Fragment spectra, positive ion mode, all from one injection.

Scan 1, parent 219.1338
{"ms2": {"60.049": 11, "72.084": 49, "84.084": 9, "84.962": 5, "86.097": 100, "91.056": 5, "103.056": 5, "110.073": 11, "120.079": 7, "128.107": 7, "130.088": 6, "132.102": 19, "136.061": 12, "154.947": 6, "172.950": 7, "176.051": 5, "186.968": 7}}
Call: Likely formula C9H18N2O4 ([M+H]+, ion C9H19N2O4+). Likely class: Carboxylic acids and derivatives. Estimated probability 0.95. RT = 1.2 min.
Peaks: 136.061 C4H10NO4+ loss of C5H9N; 132.102 C6H14NO2+ loss of C3H5NO2; 128.107 C7H14NO+ loss of C2H5NO3; 86.097 C5H12N+

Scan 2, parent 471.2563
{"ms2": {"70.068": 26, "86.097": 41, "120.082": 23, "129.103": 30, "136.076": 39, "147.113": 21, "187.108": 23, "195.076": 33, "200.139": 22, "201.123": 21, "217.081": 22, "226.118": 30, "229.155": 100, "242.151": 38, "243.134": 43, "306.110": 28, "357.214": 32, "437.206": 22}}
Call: Likely formula C20H34N6O7 ([M+H]+, ion C20H35N6O7+). Estimated probability 0.91. RT = 3.1 min.
Ranked candidates for C20H34N6O7 [M+H]+: CC(C)CC(NC(=O)C(CCC(N)=O)NC(=O)C1CCCN1C(=O)C(N)CC(N)=O)C(=O)O (in silico), p=0.06; CCC(C)C(NC(=O)C(CCC(N)=O)NC(=O)C1CCCN1C(=O)C(N)CC(N)=O)C(=O)O (in silico), p=0.06; none of these, p=0.88
Peaks: 357.214 C16H29N4O5+; 306.110 C16H18O6+•; 243.134 C11H19N2O4+; 242.151 C11H20N3O3+; 229.155 C11H21N2O3+; 226.118 C8H14N6O2+•; 217.081 C6H11N5O4+•; 201.123 C9H17N2O3+; 200.139 C9H18N3O2+; 195.076 C9H11N2O3+; 187.108 C8H15N2O3+; 86.097 C5H12N+

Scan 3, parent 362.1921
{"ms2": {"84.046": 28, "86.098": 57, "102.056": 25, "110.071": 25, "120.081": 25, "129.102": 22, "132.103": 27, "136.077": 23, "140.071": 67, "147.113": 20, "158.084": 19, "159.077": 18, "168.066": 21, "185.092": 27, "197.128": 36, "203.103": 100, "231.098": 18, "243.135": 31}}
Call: Likely formula C15H27N3O7 ([M+H]+, ion C15H28N3O7+). Estimated probability 0.95. RT = 2.8 min.
Ranked candidates for C15H27N3O7 [M+H]+: Thr-Glu-Leu, CC(C)CC(NC(=O)C(CCC(=O)O)NC(=O)C(N)C(C)O)C(=O)O, p=0.16; Thr-Glu-Ile, CCC(C)C(NC(=O)C(CCC(=O)O)NC(=O)C(N)C(C)O)C(=O)O, p=0.14; none of these, p=0.70
Peaks: 243.135 C11H19N2O4+; 231.098 C9H15N2O5+; 203.103 C8H15N2O4+; 197.128 C10H17N2O2+; 185.092 C8H13N2O3+; 168.066 C8H10NO3+; 159.077 C6H11N2O3+; 158.084 C10H10N2+•; 140.071 C7H10NO2+; 132.103 C6H14NO2+; 110.071 C5H8N3+; 102.056 C4H8NO2+

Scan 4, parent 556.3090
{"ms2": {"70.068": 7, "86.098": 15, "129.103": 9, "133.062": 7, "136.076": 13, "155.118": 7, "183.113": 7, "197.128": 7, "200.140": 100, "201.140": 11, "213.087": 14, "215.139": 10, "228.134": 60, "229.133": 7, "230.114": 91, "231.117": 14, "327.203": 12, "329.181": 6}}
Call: Likely formula C24H41N7O8 ([M+H]+, ion C24H42N7O8+). Estimated probability 0.93. RT = 3.2 min.
Ranked candidates for C24H41N7O8 [M+H]+: CCC(C)C(NC(=O)C(N)CC(N)=O)C(=O)NC(C(=O)N1CCCC1C(=O)NC(CC(N)=O)C(=O)O)C(C)C (in silico), p=0.12; CC(C)CC(NC(=O)C(N)CC(N)=O)C(=O)NC(C(=O)N1CCCC1C(=O)NC(CC(N)=O)C(=O)O)C(C)C (in silico), p=0.03; none of these, p=0.85
Peaks: 230.114 C9H16N3O4+; 228.134 C10H18N3O3+; 213.087 C9H13N2O4+; 200.140 C9H18N3O2+; 197.128 C10H17N2O2+; 183.113 C9H15N2O2+; 155.118 C8H15N2O+; 133.062 C4H9N2O3+

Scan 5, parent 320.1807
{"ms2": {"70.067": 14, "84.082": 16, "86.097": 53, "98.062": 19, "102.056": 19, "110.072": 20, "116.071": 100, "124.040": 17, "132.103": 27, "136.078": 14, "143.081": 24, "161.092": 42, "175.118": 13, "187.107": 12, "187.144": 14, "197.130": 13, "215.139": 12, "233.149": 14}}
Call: Likely formula C13H25N3O6 ([M+H]+, ion C13H26N3O6+). Likely class: Carboxylic acids and derivatives. Estimated probability 0.95. RT = 2.5 min.
Ranked candidates for C13H25N3O6 [M+H]+: Ser-Thr-Ile, CCC(C)C(NC(=O)C(NC(=O)C(N)CO)C(C)O)C(=O)O, p=0.10; Ser-Thr-Leu, CC(C)CC(NC(=O)C(NC(=O)C(N)CO)C(C)O)C(=O)O, p=0.10; none of these, p=0.80
Peaks: 197.130 C10H17N2O2+; 187.144 C9H19N2O2+; 161.092 C6H13N2O3+; 132.103 C6H14NO2+; 124.040 C6H6NO2+; 116.071 C5H10NO2+; 110.072 C5H8N3+; 102.056 C4H8NO2+; 86.097 C5H12N+; 84.082 C5H10N+

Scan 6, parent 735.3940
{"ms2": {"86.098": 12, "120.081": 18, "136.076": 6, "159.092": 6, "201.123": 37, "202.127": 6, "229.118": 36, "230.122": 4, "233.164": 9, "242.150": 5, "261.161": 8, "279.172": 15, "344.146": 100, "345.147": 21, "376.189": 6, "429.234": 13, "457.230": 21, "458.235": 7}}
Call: Likely formula C35H54N6O11 ([M+H]+, ion C35H55N6O11+). Estimated probability 0.95. RT = 4.6 min.
Peaks: 457.230 C20H33N4O8+; 429.234 C18H37O11+; 376.189 C19H26N3O5+; 279.172 C15H23N2O3+; 261.161 C15H21N2O2+; 242.150 C11H20N3O3+; 229.118 C8H15N5O3+•; 201.123 C9H17N2O3+; 159.092 C10H11N2+

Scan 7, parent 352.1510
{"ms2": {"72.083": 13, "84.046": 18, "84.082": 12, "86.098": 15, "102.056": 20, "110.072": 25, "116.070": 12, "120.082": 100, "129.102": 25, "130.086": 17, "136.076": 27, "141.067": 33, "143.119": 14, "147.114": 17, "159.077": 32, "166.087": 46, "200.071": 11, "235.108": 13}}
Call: Likely formula C16H21N3O6 ([M+H]+, ion C16H22N3O6+). Estimated probability 0.72. RT = 2.9 min.
Ranked candidates for C16H21N3O6 [M+H]+: Gly-Glu-Phe, NCC(=O)NC(CCC(=O)O)C(=O)NC(Cc1ccccc1)C(=O)O, p=0.10; Glu-Gly-Phe, NC(CCC(=O)O)C(=O)NCC(=O)NC(Cc1ccccc1)C(=O)O, p=0.04; none of these, p=0.86
Peaks: 235.108 C12H15N2O3+; 200.071 C12H10NO2+; 166.087 C9H12NO2+; 159.077 C6H11N2O3+; 143.119 C7H15N2O+; 141.067 C6H9N2O2+; 116.070 C5H10NO2+; 110.072 C5H8N3+; 102.056 C4H8NO2+; 84.082 C5H10N+

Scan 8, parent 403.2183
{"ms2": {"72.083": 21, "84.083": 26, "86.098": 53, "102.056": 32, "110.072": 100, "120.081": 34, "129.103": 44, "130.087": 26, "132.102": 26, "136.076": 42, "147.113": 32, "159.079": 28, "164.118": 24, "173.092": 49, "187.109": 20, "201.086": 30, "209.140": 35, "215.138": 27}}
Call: Composition C17H31N4O7+; not identified further. Another ion of the same compound would help confirm this. Estimated probability 0.91. RT = 2.9 min.
Peaks: 187.109 C8H15N2O3+; 173.092 C7H13N2O3+; 164.118 C9H14N3+; 159.079 C9H9N3+•; 132.102 C6H14NO2+; 110.072 C5H8N3+; 102.056 C4H8NO2+

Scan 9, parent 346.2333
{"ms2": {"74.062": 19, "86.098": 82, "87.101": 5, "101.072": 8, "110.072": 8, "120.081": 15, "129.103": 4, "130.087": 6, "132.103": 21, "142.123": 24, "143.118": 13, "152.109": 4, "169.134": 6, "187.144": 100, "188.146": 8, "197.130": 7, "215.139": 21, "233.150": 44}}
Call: Likely formula C16H31N3O5 ([M+H]+, ion C16H32N3O5+). Estimated probability 0.93. RT = 3.5 min.
Peaks: 233.150 C10H21N2O4+; 197.130 C10H17N2O2+; 187.144 C9H19N2O2+; 169.134 C9H17N2O+; 143.118 C7H15N2O+; 142.123 C8H16NO+; 132.103 C6H14NO2+; 110.072 C5H8N3+; 101.072 C4H9N2O+

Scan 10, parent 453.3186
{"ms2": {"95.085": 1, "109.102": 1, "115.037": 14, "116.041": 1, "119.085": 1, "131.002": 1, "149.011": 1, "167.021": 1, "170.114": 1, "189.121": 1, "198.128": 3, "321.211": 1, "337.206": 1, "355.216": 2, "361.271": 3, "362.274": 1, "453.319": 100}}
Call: Likely formula C24H46O6 ([M+Na]+, ion C24H46NaO6+). Estimated probability 0.90. RT = 7.1 min.
Peaks: 453.319 C24H46NaO6+ (precursor); 361.271 C21H38NaO3+ loss of C3H8O3; 119.085 C9H11+; 115.037 C3H8NaO3+; 109.102 C8H13+; 95.085 C7H11+

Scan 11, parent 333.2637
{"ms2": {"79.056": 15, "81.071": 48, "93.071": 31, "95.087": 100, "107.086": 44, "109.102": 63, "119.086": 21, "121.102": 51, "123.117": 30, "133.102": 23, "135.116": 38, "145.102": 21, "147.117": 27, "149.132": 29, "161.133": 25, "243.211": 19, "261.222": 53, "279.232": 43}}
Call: Likely formula C18H36O5 ([M+H]+, ion C18H37O5+). Likely class: Fatty Acyls. Estimated probability 0.97. RT = 5.0 min.
Peaks: 279.232 C18H31O2+ loss of 3 H2O; 261.222 C18H29O+ loss of H8O4; 243.211 C18H27+ loss of H10O5; 161.133 C12H17+; 149.132 C11H17+; 145.102 C11H13+; 135.116 C10H15+; 133.102 C10H13+; 123.117 C9H15+; 121.102 C9H13+; 119.086 C9H11+; 109.102 C8H13+; 107.086 C8H11+; 95.087 C7H11+

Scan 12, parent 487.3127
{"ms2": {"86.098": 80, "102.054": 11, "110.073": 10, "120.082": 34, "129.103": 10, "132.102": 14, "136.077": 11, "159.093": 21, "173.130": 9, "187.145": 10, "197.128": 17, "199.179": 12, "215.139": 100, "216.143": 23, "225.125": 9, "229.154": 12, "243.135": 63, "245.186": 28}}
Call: Likely formula C23H42N4O7 ([M+H]+, ion C23H43N4O7+). Estimated probability 0.94. RT = 4.1 min.
Peaks: 245.186 C12H25N2O3+; 243.135 C11H19N2O4+; 229.154 C11H21N2O3+; 225.125 C11H17N2O3+; 197.128 C10H17N2O2+; 187.145 C9H19N2O2+; 173.130 C8H17N2O2+; 159.093 C10H11N2+; 132.102 C6H14NO2+; 102.054 C4H8NO2+

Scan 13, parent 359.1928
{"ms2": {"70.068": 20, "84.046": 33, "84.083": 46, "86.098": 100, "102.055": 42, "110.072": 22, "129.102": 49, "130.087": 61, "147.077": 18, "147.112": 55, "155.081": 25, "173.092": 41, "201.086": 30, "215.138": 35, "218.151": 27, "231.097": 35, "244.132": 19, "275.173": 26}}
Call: Composition C15H27N4O6+; not identified further. Another ion of the same compound would help confirm this. Estimated probability 0.94. RT = 2.6 min.
Peaks: 218.151 C9H20N3O3+; 173.092 C7H13N2O3+; 147.077 C5H11N2O3+; 110.072 C5H8N3+; 102.055 C4H8NO2+; 86.098 C5H12N+

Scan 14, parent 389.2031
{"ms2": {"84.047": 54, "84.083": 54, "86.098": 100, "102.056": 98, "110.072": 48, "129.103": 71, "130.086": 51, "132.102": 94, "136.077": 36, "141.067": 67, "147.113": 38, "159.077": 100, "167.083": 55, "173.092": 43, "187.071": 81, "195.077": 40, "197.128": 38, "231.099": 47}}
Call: Likely formula C16H28N4O7 ([M+H]+, ion C16H29N4O7+). Estimated probability 0.96. RT = 2.9 min.
Peaks: 231.099 C9H15N2O5+; 197.128 C10H17N2O2+; 195.077 C9H11N2O3+; 187.071 C7H11N2O4+; 173.092 C7H13N2O3+; 167.083 C8H11N2O2+; 159.077 C6H11N2O3+; 141.067 C6H9N2O2+; 132.102 C6H14NO2+; 110.072 C5H8N3+; 102.056 C4H8NO2+

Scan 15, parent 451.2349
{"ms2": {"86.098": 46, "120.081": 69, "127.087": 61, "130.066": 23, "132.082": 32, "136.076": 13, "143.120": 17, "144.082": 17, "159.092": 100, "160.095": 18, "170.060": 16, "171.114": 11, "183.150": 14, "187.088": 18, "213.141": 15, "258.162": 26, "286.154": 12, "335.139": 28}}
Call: Likely formula C25H30N4O4 ([M+H]+, ion C25H31N4O4+). Estimated probability 0.93. RT = 4.2 min.
Ranked candidates for C25H30N4O4 [M+H]+: CC(C)C(N)C(=O)NC(Cc1c[nH]c2ccccc12)C(=O)NC(Cc1ccccc1)C(=O)O, p=0.48; CCCC(N)C(=O)NC(Cc1c[nH]c2ccccc12)C(=O)NC(Cc1ccccc1)C(=O)O (in silico), p=0.03; none of these, p=0.49
Peaks: 335.139 C20H19N2O3+; 258.162 C17H22O2+•; 187.088 C11H11N2O+; 183.150 C10H19N2O+; 171.114 C8H15N2O2+; 170.060 C11H8NO+; 159.092 C10H11N2+; 144.082 C10H10N+; 132.082 C9H10N+; 130.066 C9H8N+; 127.087 C6H11N2O+

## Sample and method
Source: Mus musculus
Mass spectrometer: maXis
Preparation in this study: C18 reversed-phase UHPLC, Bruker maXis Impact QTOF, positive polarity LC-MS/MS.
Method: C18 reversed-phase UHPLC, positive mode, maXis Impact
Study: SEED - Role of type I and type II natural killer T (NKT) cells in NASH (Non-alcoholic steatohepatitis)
